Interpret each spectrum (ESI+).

{"Title": 1, "Pepmass": 179.0928, "ChargeState": "1+", "peaks": [[68.0498, 5, "C4H6N+"], [95.0605, 24, "C5H7N2+ (C3H4N2O lost)"], [96.0557, 3], [110.0714, 5, "C5H8N3+ (C3H3NO lost)"], [113.9638, 4], [120.0557, 4, "C6H6N3+ (C2H5NO lost)"], [122.0713, 3], [131.9744, 2], [136.0872, 2], [137.0823, 100, "C6H9N4+ (C2H2O lost)"], [138.0857, 3], [152.0818, 2], [161.0822, 3], [179.0928, 16, "C8H11N4O+ precursor"]]}
Result: Composition C8H11N4O+; not identified further. Elutes at 332 s.

{"Title": 2, "Pepmass": 177.0771, "ChargeState": "1+", "peaks": [[54.0344, 7, "C3H4N+"], [68.0498, 9, "C4H6N+"], [81.0450, 4], [82.0527, 52], [83.0561, 5], [83.0607, 4, "C4H7N2+ (C4H2N2O lost)"], [86.0239, 3], [93.0448, 5, "C5H5N2+ (C3H4N2O lost)"], [94.0526, 17, "C5H6N2+•"], [95.0605, 33, "C5H7N2+ (C3H2N2O lost)"], [96.0687, 4], [108.0684, 6], [120.0557, 7, "C6H6N3+ (C2H3NO lost)"], [122.0713, 14, "C6H8N3+ (C2HNO lost)"], [134.0713, 48, "C7H8N3+ (HNCO lost)"], [135.0792, 100, "C7H9N3+•"], [136.0857, 20], [150.1030, 4], [153.0896, 7], [161.0821, 9], [175.0978, 16], [177.0777, 6, "C8H9N4O+ precursor"]]}
Result: Best ion formula, uncertain: C8H9N4O+. Elutes at 302 s.

{"Title": 3, "Pepmass": 227.1040, "ChargeState": "1+", "peaks": [[90.9766, 27], [108.0555, 6, "C5H6N3+"], [120.0553, 8, "C6H6N3+"], [134.0716, 7, "C7H8N3+ (C4H3N3 lost)"], [145.0513, 12, "C7H5N4+ (C4H6N2 lost)"], [146.0597, 6, "C7H6N4+•"], [146.0717, 8, "C8H8N3+ (C3H3N3 lost)"], [147.0667, 7, "C7H7N4+ (C4H4N2 lost)"], [158.0717, 5, "C9H8N3+ (C2H3N3 lost)"], [159.0669, 19, "C8H7N4+ (C3H4N2 lost)"], [160.0872, 5, "C9H10N3+ (C2HN3 lost)"], [161.0824, 13, "C8H9N4+ (C3H2N2 lost)"], [173.0813, 5, "C9H9N4+ (C2H2N2 lost)"], [175.0975, 5], [180.0771, 10], [185.0830, 14, "C10H9N4+ (CH2N2 lost)"], [186.0770, 42, "C9H8N5+ (C2H3N lost)"], [187.0850, 21, "C9H9N5+•"], [187.0996, 6], [200.0929, 21, "C10H10N5+ (HCN lost)"], [204.0879, 11], [227.1038, 100, "C11H11N6+ precursor"]]}
Result: Composition C11H11N6+; not identified further. Another ion of the same compound would help confirm this. Elutes at 333 s.

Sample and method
MS platform: Q Exactive
Sample: run type: blank
Dataset: Cheese culture extracts 20190516
